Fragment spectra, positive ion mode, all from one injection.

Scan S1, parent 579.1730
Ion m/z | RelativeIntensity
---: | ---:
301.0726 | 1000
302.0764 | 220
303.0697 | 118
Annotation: Composition C27H31O14+; not identified further. Class: Flavonoids. RT = 3.2 min.
Candidates for C27H30O14 [M+H]+, with the chance of each: COc1cc(O)c2c(=O)c(OC3OC(CO)C(O)C3OC3OC(C)C(O)C(O)C3O)c(-c3ccc(O)cc3)oc2c1, p=30%; COc1cc(O)c2c(=O)c(OC3OCC(O)C(O)C3OC3OC(C)C(O)C(O)C3O)c(-c3ccc(O)cc3)oc2c1, p=14%; COc1cc(-c2cc(=O)c3c(O)cc(OC4OC(C)C(O)C(O)C4OC4OCC(O)C(O)C4O)cc3o2)ccc1O, p=3%; something else, p=53%

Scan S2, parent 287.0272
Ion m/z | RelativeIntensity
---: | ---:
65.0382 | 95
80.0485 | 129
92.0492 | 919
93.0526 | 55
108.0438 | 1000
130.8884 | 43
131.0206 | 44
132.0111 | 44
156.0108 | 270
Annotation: Best structure, with high confidence: Sulfametrole, COc1nsnc1NS(=O)(=O)c1ccc(N)cc1 (C9H10N4O3S2, [M+H]+). Class: Benzene and substituted derivatives. RT = 3.6 min.
Candidates for C9H10N4O3S2 [M+H]+, with the chance of each: Sulfametrole, COc1nsnc1NS(=O)(=O)c1ccc(N)cc1, p=97%; something else, p=3%

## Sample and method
Sample origin: Homo sapiens
Acquired on: maXis
Study design: Stool and serum metabolomes of patients with inflammatory bowel disease (Crohn's disease, ulcerative colitis) and healthy controls were profiled by untargeted LC-MS/MS. The design compares disease groups and sample types to find molecular signatures of Crohn's disease location and severity.
Preparation in this study: Stool extracted overnight at 4 C in 70% methanol with sulfamethoxazole standard, diluted 1:4; Kinetex C18 UPLC, Bruker maxis qTOF, positive mode, data-dependent MS2.
Run type: standard
Material: standard mix
Study: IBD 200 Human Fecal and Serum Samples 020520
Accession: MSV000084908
